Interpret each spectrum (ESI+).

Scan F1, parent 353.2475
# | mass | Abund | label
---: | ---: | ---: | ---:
1 | 105.0705 | 999 | C8H9+
2 | 121.0653 | 638 | C8H9O+
3 | 271.1693 | 628 | C18H23O2+ loss of C6H10
4 | 335.2377 | 431 | C24H31O+ loss of H2O
5 | 241.1043 | 395 | 
6 | 194.1188 | 390 | 
7 | 235.1486 | 370 | C18H19+ loss of C6H14O2
8 | 253.1592 | 370 | C18H21O+ loss of C6H12O
9 | 101.0605 | 329 | C5H9O2+
10 | 245.1541 | 323 | C16H21O2+ loss of C8H12
11 | 308.9004 | 302 | 
12 | 317.2271 | 293 | C24H29+ loss of 2 H2O
13 | 211.1117 | 283 | C15H15O+ loss of C9H18O
14 | 297.1852 | 271 | C20H25O2+ loss of C4H8
15 | 125.0604 | 230 | C7H9O2+
16 | 285.1844 | 216 | C19H25O2+ loss of C5H8
17 | 203.0707 | 202 | 
18 | 167.1073 | 191 | C10H15O2+ loss of C14H18
19 | 239.0529 | 181 | 
20 | 293.1540 | 178 | 
21 | 223.1479 | 163 | C17H19+ loss of C7H14O2
22 | 115.0758 | 162 | C6H11O2+
Annotation: The ion is C24H33O2+. Retention 8.2 min.

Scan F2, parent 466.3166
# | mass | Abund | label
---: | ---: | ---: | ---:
1 | 412.2848 | 999 | C26H38NO3+ loss of 3 H2O
2 | 337.2530 | 948 | C24H33O+ loss of C2H11NO5
3 | 319.2423 | 460 | C24H31+ loss of C2H13NO6
4 | 413.2880 | 335 | 
5 | 338.2558 | 279 | 
6 | 227.1431 | 273 | C16H19O+
7 | 76.0403 | 252 | C2H6NO2+
8 | 158.0812 | 209 | C7H12NO3+
9 | 209.1333 | 204 | C16H17+
10 | 213.1641 | 197 | C16H21+
11 | 320.2444 | 162 | 
12 | 115.0758 | 132 | 
13 | 105.0706 | 116 | C8H9+
14 | 422.2667 | 115 | 
15 | 159.1169 | 113 | C12H15+
16 | 241.1954 | 106 | C18H25+
17 | 331.0781 | 105 | 
18 | 101.0606 | 104 | 
19 | 73.0657 | 103 | 
20 | 185.1329 | 92 | C14H17+
21 | 173.0963 | 91 | 
22 | 135.0805 | 89 | 
Annotation: [M+H]+ of C26H43NO6. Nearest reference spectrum glycocholic acid, CC(CCC(=O)NCC(=O)O)C1CCC2C3C(O)CC4CC(O)CCC4(C)C3CC(O)C12C; the fit is partial, so an isomer is as likely. Retention 8.5 min.

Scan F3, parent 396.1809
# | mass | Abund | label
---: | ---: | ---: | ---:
1 | 318.1491 | 999 | C21H20NO2+ loss of C2H6O3
2 | 170.0450 | 959 | C7H8NO4+
3 | 239.1068 | 345 | C16H15O2+ loss of C7H11NO3
4 | 319.1542 | 225 | 
5 | 336.1595 | 172 | C21H22NO3+ loss of C2H4O2
6 | 152.0343 | 172 | C7H6NO3+
7 | 346.1437 | 165 | C22H20NO3+ loss of CH6O2
8 | 300.1384 | 164 | C21H18NO+ loss of C2H8O4
9 | 211.1120 | 142 | C15H15O+ loss of C8H11NO4
10 | 305.1176 | 135 | C20H17O3+ loss of C3H9NO2
11 | 275.1432 | 110 | C20H19O+ loss of C3H7NO4
12 | 378.1700 | 106 | C23H24NO4+ loss of H2O
13 | 84.0452 | 97 | C4H6NO+
14 | 124.0035 | 90 | 
15 | 171.0489 | 73 | 
16 | 124.0398 | 70 | C6H6NO2+
17 | 290.1180 | 68 | C19H16NO2+ loss of C4H10O3
18 | 183.1172 | 67 | C14H15+
19 | 213.1281 | 66 | C15H17O+ loss of C8H9NO4
20 | 364.1553 | 66 | C22H22NO4+ loss of CH4O
21 | 183.0809 | 57 | C13H11O+
22 | 240.1106 | 54 | 
Annotation: The ion is C23H26NO5+. Retention 8.5 min.

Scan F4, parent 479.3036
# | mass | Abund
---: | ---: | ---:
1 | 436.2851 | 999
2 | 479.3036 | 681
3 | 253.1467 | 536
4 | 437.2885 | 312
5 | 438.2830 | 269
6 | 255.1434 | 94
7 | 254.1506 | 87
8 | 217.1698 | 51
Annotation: Not annotated. Retention 8.6 min.

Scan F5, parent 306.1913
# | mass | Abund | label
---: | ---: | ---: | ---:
1 | 129.0915 | 999 | C7H13O2+ loss of C7H15NO4
2 | 101.0605 | 897 | C5H9O2+
3 | 271.1541 | 663 | C14H23O5+ loss of H2O + NH3
4 | 105.0706 | 291 | C8H9+
5 | 139.0757 | 269 | C8H11O2+ loss of C6H17NO4
6 | 111.0809 | 233 | C7H11O+ loss of C7H17NO5
7 | 243.1590 | 226 | C13H23O4+ loss of CH5NO2
8 | 73.0658 | 220 | C4H9O+
9 | 229.1434 | 144 | C12H21O4+ loss of C2H7NO2
10 | 83.0864 | 138 | C6H11+
11 | 93.0707 | 128 | C7H9+
12 | 272.1574 | 115 | 
13 | 130.0948 | 90 | 
14 | 211.1333 | 77 | C12H19O3+ loss of C2H9NO3
15 | 155.0704 | 66 | C8H11O3+ loss of C6H17NO3
16 | 217.1071 | 61 | C10H17O5+ loss of C4H11NO
17 | 157.0861 | 59 | C8H13O3+ loss of C6H15NO3
18 | 102.0637 | 54 | 
19 | 55.0554 | 36 | 
20 | 121.0653 | 33 | 
21 | 71.0866 | 31 | 
22 | 115.0761 | 31 | 
Annotation: C14H28NO6+; most likely C14H24O6 as [M+NH4]+. No structure assigned. Retention 8.2 min.

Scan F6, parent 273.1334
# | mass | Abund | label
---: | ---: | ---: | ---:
1 | 101.0605 | 999 | C5H9O2+ loss of C8H12O4
2 | 73.0658 | 534 | C4H9O+
3 | 173.0812 | 404 | C8H13O4+ loss of C5H8O2
4 | 139.0758 | 140 | C8H11O2+ loss of C5H10O4
5 | 155.0704 | 133 | C8H11O3+ loss of C5H10O3
6 | 101.0241 | 120 | C4H5O3+ loss of C9H16O3
7 | 157.0861 | 103 | C8H13O3+ loss of C5H8O3
8 | 111.0810 | 74 | C7H11O+ loss of C6H10O5
9 | 102.0637 | 62 | 
10 | 174.0846 | 40 | 
11 | 83.0864 | 32 | 
Annotation: The ion is C13H21O6+. This ion alone may not settle the call. Retention 8.6 min.

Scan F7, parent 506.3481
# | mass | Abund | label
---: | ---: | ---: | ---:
1 | 470.3269 | 999 | C29H44NO4+ loss of 2 H2O
2 | 488.3373 | 686 | C29H46NO5+ loss of H2O
3 | 132.0660 | 590 | C5H10NO3+
4 | 471.3302 | 380 | 
5 | 339.2685 | 341 | C24H35O+ loss of C5H13NO5
6 | 321.2580 | 242 | 
7 | 489.3405 | 237 | 
8 | 506.3484 | 140 | precursor
9 | 340.2717 | 108 | 
10 | 150.0763 | 90 | 
11 | 215.1796 | 85 | C16H23+
12 | 396.2896 | 80 | 
13 | 229.1591 | 72 | C16H21O+
14 | 322.2615 | 61 | 
15 | 367.3210 | 59 | 
16 | 186.0763 | 55 | 
17 | 135.1172 | 51 | C10H15+
18 | 472.3330 | 47 | 
19 | 161.1327 | 47 | C12H17+
20 | 335.2379 | 46 | 
21 | 185.1333 | 46 | 
22 | 211.1488 | 45 | C16H19+
Annotation: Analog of Pro-DCA (CC(CCC(=O)N1CCCC1C(=O)O)C1CCC2C3CCC4CC(O)CCC4(C)C3CC(O)C12C); mass difference +15.9949, +O. Likely C29H47NO6, observed as [M+H]+. Most simply an extra oxygen (hydroxylated or oxidized form), position undetermined. Treat the relationship as a lead only. Retention 8.6 min.

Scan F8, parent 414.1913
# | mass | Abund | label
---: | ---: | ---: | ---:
1 | 336.1598 | 999 | C21H22NO3+ loss of C2H6O3
2 | 211.1121 | 514 | C15H15O+
3 | 354.1704 | 493 | C21H24NO4+ loss of C2H4O2
4 | 265.1223 | 404 | C18H17O2+ loss of C5H11NO4
5 | 235.1121 | 361 | C17H15O+ loss of C6H13NO5
6 | 185.1330 | 334 | C14H17+
7 | 318.1492 | 334 | C21H20NO2+ loss of C2H8O4
8 | 293.1534 | 323 | C20H21O2+ loss of C3H7NO4
9 | 364.1546 | 290 | C22H22NO4+ loss of CH6O2
10 | 239.1067 | 279 | C16H15O2+ loss of C7H13NO4
11 | 213.1278 | 266 | C15H17O+
12 | 263.1067 | 242 | C18H15O2+ loss of C5H13NO4
13 | 237.1280 | 222 | C17H17O+ loss of C6H11NO5
14 | 382.1646 | 198 | C22H24NO5+ loss of CH4O
15 | 346.1441 | 190 | C22H20NO3+ loss of CH8O3
16 | 170.0450 | 175 | C7H8NO4+
17 | 288.1391 | 174 | C20H18NO+ loss of C3H10O5
18 | 337.1624 | 172 | 
19 | 195.1174 | 159 | C15H15+
20 | 334.1446 | 146 | C21H20NO3+ loss of C2H8O3
21 | 293.1171 | 142 | C19H17O3+ loss of C4H11NO3
22 | 306.1503 | 140 | C20H20NO2+ loss of C3H8O4
Annotation: C23H28NO6+; most likely C23H27NO6 as [M+H]+. No structure assigned. Retention 8.4 min.

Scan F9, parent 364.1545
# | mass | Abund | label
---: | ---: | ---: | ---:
1 | 170.0450 | 999 | C7H8NO4+ loss of C15H14
2 | 105.0706 | 864 | C8H9+
3 | 101.0604 | 813 | C5H9O2+
4 | 115.0759 | 736 | C6H11O2+
5 | 288.1387 | 654 | C20H18NO+ loss of C2H4O3
6 | 364.1538 | 628 | precursor
7 | 239.1068 | 587 | C16H15O2+ loss of C6H7NO2
8 | 316.1335 | 551 | C21H18NO2+ loss of CH4O2
9 | 121.0651 | 500 | C8H9O+
10 | 73.0658 | 486 | C4H9O+
11 | 263.1063 | 441 | C18H15O2+ loss of C4H7NO2
12 | 346.1431 | 429 | C22H20NO3+ loss of H2O
13 | 306.1491 | 417 | C20H20NO2+ loss of C2H2O2
14 | 336.1577 | 400 | 
15 | 318.1501 | 363 | C21H20NO2+ loss of CH2O2
16 | 347.1614 | 353 | 
17 | 304.1341 | 350 | C20H18NO2+ loss of C2H4O2
18 | 147.1167 | 329 | C11H15+
19 | 140.0348 | 311 | C6H6NO3+
20 | 139.0751 | 308 | C8H11O2+
21 | 165.1275 | 287 | 
22 | 165.0912 | 285 | C10H13O2+ loss of C12H9NO2
Annotation: Ion formula probably C22H22NO4+. Retention 8.5 min.

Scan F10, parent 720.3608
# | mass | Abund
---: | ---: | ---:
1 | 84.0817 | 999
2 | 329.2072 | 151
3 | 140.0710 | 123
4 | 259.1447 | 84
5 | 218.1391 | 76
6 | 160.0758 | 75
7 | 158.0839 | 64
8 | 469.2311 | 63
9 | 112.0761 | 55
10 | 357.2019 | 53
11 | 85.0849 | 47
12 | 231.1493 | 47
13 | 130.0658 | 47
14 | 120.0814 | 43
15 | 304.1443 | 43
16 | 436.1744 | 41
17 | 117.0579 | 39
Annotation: Unknown. Retention 8.6 min.

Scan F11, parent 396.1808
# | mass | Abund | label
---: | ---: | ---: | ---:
1 | 105.0705 | 999 | C8H9+
2 | 336.1595 | 529 | C21H22NO3+ loss of C2H4O2
3 | 318.1492 | 412 | C21H20NO2+ loss of C2H6O3
4 | 364.1546 | 296 | C22H22NO4+ loss of CH4O
5 | 263.1061 | 262 | C18H15O2+ loss of C5H11NO3
6 | 211.1121 | 248 | C15H15O+ loss of C8H11NO4
7 | 396.1802 | 247 | precursor
8 | 346.1440 | 161 | C22H20NO3+ loss of CH6O2
9 | 121.0653 | 157 | C8H9O+
10 | 239.1038 | 154 | 
11 | 163.0753 | 152 | C10H11O2+
12 | 170.0449 | 151 | C7H8NO4+
13 | 185.1327 | 151 | C14H17+
14 | 213.1275 | 149 | C15H17O+ loss of C8H9NO4
15 | 308.1637 | 148 | 
16 | 319.1594 | 147 | C21H21NO2+•
17 | 352.2014 | 139 | 
18 | 303.1388 | 138 | C21H19O2+ loss of C2H7NO3
19 | 366.1693 | 121 | C22H24NO4+ loss of CH2O
20 | 152.0347 | 117 | C7H6NO3+
21 | 320.1649 | 115 | C21H22NO2+ loss of C2H4O3
22 | 337.1647 | 113 | 
Annotation: The ion is C23H26NO5+. Retention 8.2 min.

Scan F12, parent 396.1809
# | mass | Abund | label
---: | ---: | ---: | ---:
1 | 336.1597 | 999 | C21H22NO3+ loss of C2H4O2
2 | 235.1120 | 472 | C17H15O+ loss of C6H11NO4
3 | 318.1490 | 301 | C21H20NO2+ loss of C2H6O3
4 | 213.1275 | 261 | C15H17O+ loss of C8H9NO4
5 | 263.1068 | 255 | C18H15O2+ loss of C5H11NO3
6 | 337.1637 | 248 | 
7 | 211.1121 | 190 | C15H15O+ loss of C8H11NO4
8 | 364.1545 | 189 | C22H22NO4+ loss of CH4O
9 | 346.1435 | 182 | C22H20NO3+ loss of CH6O2
10 | 170.0450 | 164 | C7H8NO4+
11 | 185.1327 | 163 | C14H17+
12 | 239.1066 | 150 | C16H15O2+ loss of C7H11NO3
13 | 236.1156 | 103 | 
14 | 308.1646 | 100 | C20H22NO2+ loss of C3H4O3
15 | 105.0708 | 100 | C8H9+
16 | 121.0656 | 95 | C8H9O+
17 | 303.1377 | 88 | C21H19O2+ loss of C2H7NO3
18 | 195.1173 | 84 | C15H15+
19 | 275.1431 | 78 | C20H19O+ loss of C3H7NO4
20 | 193.1022 | 76 | C15H13+
21 | 281.1172 | 75 | C18H17O3+ loss of C5H9NO2
22 | 319.1599 | 74 | 
Annotation: The ion is C23H26NO5+. Retention 8.4 min.

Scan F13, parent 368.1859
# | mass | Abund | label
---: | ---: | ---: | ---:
1 | 197.1329 | 999 | C15H17+ loss of C7H9NO4
2 | 225.1276 | 606 | C16H17O+ loss of C6H9NO3
3 | 368.1848 | 276 | precursor
4 | 105.0705 | 269 | C8H9+
5 | 212.1196 | 187 | C15H16O+•
6 | 198.1369 | 173 | 
7 | 350.1747 | 161 | C22H24NO3+ loss of H2O
8 | 226.1321 | 150 | 
9 | 211.1122 | 143 | C15H15O+ loss of C7H11NO3
10 | 171.1172 | 133 | C13H15+ loss of C9H11NO4
11 | 115.0758 | 128 | C6H11O2+
12 | 121.0652 | 125 | C8H9O+
13 | 267.1382 | 122 | C18H19O2+ loss of C4H7NO2
14 | 135.0809 | 112 | C9H11O+
15 | 199.1487 | 106 | C15H19+ loss of C7H7NO4
16 | 124.0399 | 101 | C6H6NO2+
17 | 184.1256 | 98 | 
18 | 237.1281 | 94 | C17H17O+ loss of C5H9NO3
19 | 101.0606 | 94 | C5H9O2+
20 | 322.1794 | 86 | C21H24NO2+ loss of CH2O2
21 | 185.1325 | 85 | C14H17+ loss of C8H9NO4
22 | 126.0555 | 83 | C6H8NO2+
Annotation: The ion is C22H26NO4+. Retention 8.6 min.

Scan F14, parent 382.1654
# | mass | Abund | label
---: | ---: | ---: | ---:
1 | 151.0392 | 999 | C8H7O3+
2 | 233.0810 | 502 | C13H13O4+ loss of C9H11NO
3 | 205.0863 | 196 | C12H13O3+ loss of C10H11NO2
4 | 105.0706 | 94 | C8H9+
5 | 152.0426 | 67 | 
6 | 234.0845 | 56 | 
7 | 382.1657 | 47 | precursor
8 | 239.1065 | 46 | C16H15O2+ loss of C6H9NO3
9 | 204.0768 | 44 | 
10 | 211.1124 | 38 | 
11 | 336.1600 | 38 | 
12 | 213.1278 | 37 | 
13 | 185.1333 | 30 | 
Annotation: The ion is C22H24NO5+. Retention 8.4 min.

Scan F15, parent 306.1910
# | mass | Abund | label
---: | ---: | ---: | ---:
1 | 105.0706 | 999 | C8H9+
2 | 101.0605 | 669 | C5H9O2+
3 | 229.1435 | 551 | C12H21O4+ loss of C2H7NO2
4 | 271.1542 | 356 | C14H23O5+ loss of H2O + NH3
5 | 211.1331 | 346 | C12H19O3+ loss of C2H9NO3
6 | 139.0757 | 325 | C8H11O2+ loss of C6H17NO4
7 | 155.0704 | 269 | C8H11O3+ loss of C6H17NO3
8 | 73.0658 | 232 | C4H9O+
9 | 71.0865 | 164 | C5H11+
10 | 129.0915 | 163 | C7H13O2+ loss of C7H15NO4
11 | 111.0810 | 162 | C7H11O+ loss of C7H17NO5
12 | 289.2170 | 107 | 
13 | 106.0739 | 102 | 
14 | 93.0708 | 93 | C7H9+
15 | 271.2028 | 79 | 
16 | 69.0709 | 72 | C5H9+
17 | 97.1019 | 72 | C7H13+
18 | 121.0653 | 72 | C8H9O+ loss of C6H19NO5
19 | 101.0241 | 70 | C4H5O3+
20 | 149.1326 | 69 | C11H17+ loss of C3H11NO6
21 | 173.0963 | 65 | C12H13O+ loss of C2H15NO5
22 | 230.1461 | 64 | 
Annotation: C14H28NO6+; most likely C14H24O6 as [M+NH4]+. No structure assigned. Retention 8.6 min.

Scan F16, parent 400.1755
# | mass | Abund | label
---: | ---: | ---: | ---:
1 | 213.1280 | 999 | C15H17O+ loss of C7H9NO5
2 | 241.1228 | 864 | C16H17O2+ loss of C6H9NO4
3 | 121.0653 | 752 | C8H9O+
4 | 127.0760 | 709 | C7H11O2+
5 | 185.0967 | 648 | C13H13O+
6 | 105.0706 | 647 | C8H9+
7 | 253.1220 | 614 | C17H17O2+ loss of C5H9NO4
8 | 281.1170 | 567 | C18H17O3+ loss of C4H9NO3
9 | 101.0606 | 561 | C5H9O2+
10 | 265.1230 | 553 | C18H17O2+ loss of C4H9NO4
11 | 239.1081 | 534 | C16H15O2+ loss of C6H11NO4
12 | 211.1117 | 494 | C15H15O+ loss of C7H11NO5
13 | 225.1273 | 463 | C16H17O+ loss of C6H9NO5
14 | 400.1724 | 463 | precursor
15 | 199.1121 | 436 | C14H15O+
16 | 215.1432 | 431 | C15H19O+ loss of C7H7NO5
17 | 359.0754 | 426 | 
18 | 157.1013 | 390 | C12H13+
19 | 313.0719 | 380 | C17H13O6+ loss of C5H13N
20 | 197.1321 | 378 | C15H17+
21 | 382.1657 | 349 | C22H24NO5+ loss of H2O
22 | 109.1021 | 347 | C8H13+
Annotation: C22H26NO6+; most likely C22H25NO6 as [M+H]+. No structure assigned. Retention 8.6 min.

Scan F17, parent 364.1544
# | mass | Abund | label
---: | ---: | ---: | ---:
1 | 336.1595 | 999 | C21H22NO3+ loss of CO
2 | 263.1065 | 847 | C18H15O2+ loss of C4H7NO2
3 | 105.0705 | 776 | C8H9+
4 | 179.1069 | 710 | C11H15O2+ loss of C11H7NO2
5 | 121.0654 | 667 | C8H9O+
6 | 306.1490 | 662 | C20H20NO2+ loss of C2H2O2
7 | 115.0759 | 605 | C6H11O2+
8 | 101.0603 | 599 | C5H9O2+
9 | 235.1120 | 580 | C17H15O+ loss of C5H7NO3
10 | 364.1537 | 451 | precursor
11 | 139.0758 | 449 | C8H11O2+
12 | 318.1488 | 416 | C21H20NO2+ loss of CH2O2
13 | 281.1170 | 386 | C18H17O3+ loss of C4H5NO
14 | 346.1435 | 381 | C22H20NO3+ loss of H2O
15 | 181.0866 | 352 | C10H13O3+ loss of C12H9NO
16 | 117.0552 | 340 | C5H9O3+
17 | 143.0343 | 321 | C6H7O4+
18 | 73.0657 | 316 | C4H9O+
19 | 165.0910 | 281 | C10H13O2+ loss of C12H9NO2
20 | 122.0689 | 280 | 
21 | 109.0288 | 267 | C6H5O2+
22 | 115.0392 | 265 | C5H7O3+
Annotation: Ion formula probably C22H22NO4+. Retention 8.3 min.

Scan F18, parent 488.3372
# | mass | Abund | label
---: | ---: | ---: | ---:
1 | 470.3268 | 999 | C29H44NO4+ loss of H2O
2 | 132.0661 | 776 | C5H10NO3+
3 | 339.2687 | 450 | C24H35O+ loss of C5H11NO4
4 | 321.2578 | 329 | C24H33+ loss of C5H13NO5
5 | 488.3432 | 326 | precursor
6 | 471.3303 | 310 | 
7 | 194.0452 | 243 | C9H8NO4+
8 | 213.1277 | 239 | C15H17O+
9 | 229.0804 | 162 | 
10 | 211.1121 | 162 | C15H15O+
11 | 334.1442 | 147 | 
12 | 239.1071 | 145 | C16H15O2+
13 | 215.1799 | 144 | C16H23+
14 | 185.1330 | 136 | C14H17+
15 | 151.0393 | 133 | C8H7O3+
16 | 150.0761 | 131 | C5H12NO4+
17 | 229.1586 | 113 | C16H21O+
18 | 124.0400 | 104 | C6H6NO2+
19 | 241.1234 | 100 | C16H17O2+
20 | 340.2732 | 98 | 
21 | 101.0605 | 97 | C5H9O2+
22 | 227.0853 | 92 | C18H11+
Annotation: The ion is C29H46NO5+. Class: Steroids and steroid derivatives. Retention 8.6 min.

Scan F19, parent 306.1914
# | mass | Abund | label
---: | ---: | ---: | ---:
1 | 129.0915 | 999 | C7H13O2+ loss of C7H15NO4
2 | 101.0605 | 998 | C5H9O2+
3 | 105.0706 | 997 | C8H9+
4 | 243.1592 | 989 | C13H23O4+ loss of CH5NO2
5 | 271.1539 | 523 | C14H23O5+ loss of H2O + NH3
6 | 73.0658 | 300 | C4H9O+
7 | 111.0809 | 214 | C7H11O+ loss of C7H17NO5
8 | 139.0758 | 204 | C8H11O2+ loss of C6H17NO4
9 | 71.0866 | 169 | C5H11+
10 | 244.1627 | 139 | 
11 | 121.0652 | 122 | C8H9O+ loss of C6H19NO5
12 | 229.1434 | 118 | C12H21O4+ loss of C2H7NO2
13 | 83.0863 | 117 | C6H11+
14 | 93.0707 | 114 | C7H9+
15 | 115.0758 | 99 | C6H11O2+ loss of C8H17NO4
16 | 106.0738 | 99 | 
17 | 272.1576 | 91 | 
18 | 130.0948 | 82 | 
19 | 155.0705 | 81 | C8H11O3+ loss of C6H17NO3
20 | 211.1331 | 72 | C12H19O3+ loss of C2H9NO3
21 | 102.0638 | 72 | 
22 | 289.1046 | 69 | 
Annotation: C14H28NO6+; most likely C14H24O6 as [M+NH4]+. No structure assigned. Retention 8.4 min.

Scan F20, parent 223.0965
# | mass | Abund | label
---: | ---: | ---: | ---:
1 | 163.0755 | 999 | C10H11O2+ loss of C2H4O2
2 | 111.0446 | 286 | C6H7O2+ loss of C6H8O2
3 | 115.0759 | 241 | C6H11O2+ loss of C6H4O2
4 | 200.9728 | 176 | 
5 | 155.9748 | 149 | 
6 | 177.9567 | 135 | 
7 | 164.0790 | 115 | 
8 | 156.9834 | 114 | 
9 | 191.0706 | 99 | C11H11O3+ loss of CH4O
10 | 149.0237 | 78 | C8H5O3+ loss of C4H10O
11 | 73.0658 | 76 | C4H9O+ loss of C8H6O3
12 | 135.0810 | 70 | C9H11O+ loss of C3H4O3
13 | 181.0864 | 64 | C10H13O3+ loss of C2H2O
14 | 163.1117 | 59 | 
15 | 159.9692 | 55 | 
16 | 141.9591 | 52 | 
17 | 135.1174 | 48 | C10H15+ loss of C2O4
18 | 125.0603 | 47 | C7H9O2+ loss of C5H6O2
19 | 107.0863 | 43 | C8H11+ loss of C4H4O4
20 | 101.0605 | 39 | 
21 | 105.0706 | 38 | 
22 | 149.0599 | 37 | 
Annotation: The ion is C12H15O4+. Retention 8.7 min.

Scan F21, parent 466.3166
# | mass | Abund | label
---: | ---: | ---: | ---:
1 | 412.2848 | 999 | C26H38NO3+ loss of 3 H2O
2 | 337.2526 | 878 | C24H33O+ loss of C2H11NO5
3 | 319.2421 | 485 | C24H31+ loss of C2H13NO6
4 | 413.2878 | 316 | 
5 | 76.0403 | 261 | C2H6NO2+
6 | 338.2556 | 254 | 
7 | 227.1432 | 213 | C16H19O+
8 | 158.0813 | 193 | C7H12NO3+
9 | 101.0604 | 191 | 
10 | 159.1172 | 185 | C12H15+
11 | 209.1337 | 180 | C16H17+
12 | 213.1635 | 149 | C16H21+
13 | 73.0659 | 123 | 
14 | 320.2458 | 119 | 
15 | 105.0705 | 111 | C8H9+
16 | 135.0808 | 104 | 
17 | 227.1787 | 102 | 
18 | 199.1488 | 89 | C15H19+
19 | 187.1115 | 85 | 
20 | 185.1322 | 79 | C14H17+
21 | 209.1167 | 73 | 
22 | 430.2969 | 72 | C26H40NO4+ loss of 2 H2O
Annotation: [M+H]+ of C26H43NO6. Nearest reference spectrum glycocholic acid, CC(CCC(=O)NCC(=O)O)C1CCC2C3C(O)CC4CC(O)CCC4(C)C3CC(O)C12C; the fit is partial, so an isomer is as likely. Belongs to Lipids and lipid-like molecules / Steroids and steroid derivatives. Retention 8.3 min.

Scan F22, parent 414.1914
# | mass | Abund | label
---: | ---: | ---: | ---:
1 | 293.1538 | 999 | C20H21O2+ loss of C3H7NO4
2 | 213.1277 | 276 | C15H17O+
3 | 335.1646 | 258 | C22H23O3+ loss of CH5NO3
4 | 318.1493 | 243 | C21H20NO2+ loss of C2H8O4
5 | 294.1571 | 239 | 
6 | 170.0450 | 209 | C7H8NO4+
7 | 336.1616 | 207 | C21H22NO3+ loss of C2H6O3
8 | 239.1068 | 163 | C16H15O2+ loss of C7H13NO4
9 | 275.1430 | 144 | C20H19O+ loss of C3H9NO5
10 | 288.1386 | 126 | C20H18NO+ loss of C3H10O5
11 | 364.1552 | 73 | C22H22NO4+ loss of CH6O2
12 | 211.1123 | 65 | C15H15O+
13 | 396.1805 | 64 | C23H26NO5+ loss of H2O
14 | 316.1340 | 61 | C21H18NO2+ loss of C2H10O4
15 | 185.1330 | 56 | C14H17+
16 | 346.1440 | 51 | C22H20NO3+ loss of CH8O3
17 | 319.1512 | 49 | 
18 | 378.1701 | 49 | C23H24NO4+ loss of 2 H2O
19 | 152.0344 | 46 | C7H6NO3+
20 | 337.1666 | 44 | 
21 | 214.1310 | 43 | 
22 | 305.1174 | 42 | C20H17O3+ loss of C3H11NO3
Annotation: The ion is C23H28NO6+. Retention 8.5 min.

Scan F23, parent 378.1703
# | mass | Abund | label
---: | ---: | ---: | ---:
1 | 318.1493 | 999 | C21H20NO2+ loss of C2H4O2
2 | 118.0326 | 600 | 
3 | 181.0862 | 431 | C10H13O3+ loss of C13H11NO
4 | 139.0758 | 312 | C8H11O2+
5 | 319.1532 | 263 | 
6 | 300.1388 | 231 | C21H18NO+ loss of C2H6O3
7 | 121.0654 | 230 | C8H9O+
8 | 305.1176 | 147 | C20H17O3+ loss of C3H7NO
9 | 275.1441 | 146 | C20H19O+ loss of C3H5NO3
10 | 290.1180 | 117 | C19H16NO2+ loss of C4H8O2
11 | 105.0705 | 108 | C8H9+
12 | 120.0482 | 89 | 
13 | 143.1072 | 88 | C8H15O2+
14 | 245.0959 | 76 | C18H13O+ loss of C5H11NO3
15 | 378.1681 | 72 | precursor
16 | 328.1329 | 62 | C22H18NO2+ loss of CH6O2
17 | 101.0606 | 62 | C5H9O2+
18 | 260.0949 | 60 | 
19 | 301.1445 | 60 | 
20 | 163.0753 | 59 | C10H11O2+
21 | 182.0901 | 56 | 
22 | 115.0758 | 55 | C6H11O2+
Annotation: The ion is C23H24NO4+. This ion alone may not settle the call. Retention 8.5 min.

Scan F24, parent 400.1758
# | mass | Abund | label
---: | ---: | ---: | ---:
1 | 241.1223 | 999 | C16H17O2+ loss of C6H9NO4
2 | 213.1279 | 911 | C15H17O+ loss of C7H9NO5
3 | 400.1750 | 688 | precursor
4 | 382.1645 | 649 | C22H24NO5+ loss of H2O
5 | 336.1605 | 599 | C21H22NO3+ loss of CH2O2 + H2O
6 | 211.1121 | 492 | C15H15O+ loss of C7H11NO5
7 | 281.1175 | 489 | C18H17O3+ loss of C4H9NO3
8 | 253.1218 | 482 | C17H17O2+ loss of C5H9NO4
9 | 105.0707 | 462 | C8H9+
10 | 215.1433 | 449 | C15H19O+ loss of C7H7NO5
11 | 364.1543 | 446 | C22H22NO4+ loss of 2 H2O
12 | 239.1070 | 404 | C16H15O2+ loss of C6H11NO4
13 | 225.1281 | 388 | C16H17O+ loss of C6H9NO5
14 | 265.1222 | 388 | C18H17O2+ loss of C4H9NO4
15 | 354.1707 | 380 | C21H24NO4+ loss of CH2O2
16 | 311.1280 | 359 | C19H19O4+ loss of C3H7NO2
17 | 185.0967 | 343 | C13H13O+
18 | 197.1328 | 306 | C15H17+
19 | 293.1174 | 301 | C19H17O3+ loss of C3H9NO3
20 | 185.1325 | 276 | C14H17+
21 | 101.0604 | 266 | C5H9O2+
22 | 121.0654 | 257 | C8H9O+
Annotation: Ion formula probably C22H26NO6+. Retention 8.4 min.

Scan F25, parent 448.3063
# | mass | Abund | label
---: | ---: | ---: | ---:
1 | 309.2580 | 999 | C23H33+ loss of C3H9NO5
2 | 355.2632 | 521 | C24H35O2+ loss of C2H7NO3
3 | 337.2527 | 363 | C24H33O+ loss of C2H9NO4
4 | 310.2611 | 259 | 
5 | 145.1015 | 208 | C11H13+
6 | 213.1277 | 150 | C15H17O+
7 | 412.2850 | 145 | C26H38NO3+ loss of 2 H2O
8 | 356.2666 | 137 | 
9 | 133.1015 | 121 | C10H13+
10 | 319.2426 | 110 | C24H31+ loss of C2H11NO5
11 | 338.2562 | 109 | 
12 | 336.1602 | 96 | 
13 | 373.2739 | 94 | C24H37O3+ loss of C2H5NO2
14 | 265.1223 | 85 | 
15 | 245.1539 | 78 | C16H21O2+
16 | 76.0403 | 78 | C2H6NO2+
17 | 185.1325 | 77 | C14H17+
18 | 209.1330 | 76 | C16H17+
19 | 430.2951 | 76 | C26H40NO4+ loss of H2O
20 | 149.1332 | 75 | C11H17+
21 | 215.1796 | 69 | C16H23+
22 | 235.1122 | 64 | C17H15O+
Annotation: C26H42NO5+; most likely C26H41NO5 as [M+H]+. No structure assigned. Class: Steroids and steroid derivatives. Retention 8.4 min.
Candidates for C26H41NO5 [M+H]+, with the chance of each: CC(CCC(=O)NCC(=O)O)C1CCC2C3CCC4CC(O)CCC4(C)C3CC(=O)C12C (in silico): 0.15; 7-oxo-glycolithocholate, CC(CCC(=O)NCC(=O)O)C1CCC2C3C(=O)CC4CC(O)CCC4(C)C3CCC12C: 0.03; other: 0.82

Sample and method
Organism or sample type: Fusarium fujikuroi
Instrument: Q Exactive
Material: culture extract
Treatment: unconditioned medium control
Medium: low-nitrogen ICI medium (6 mM NH4NO3)
Dataset: Fusarium
Accession: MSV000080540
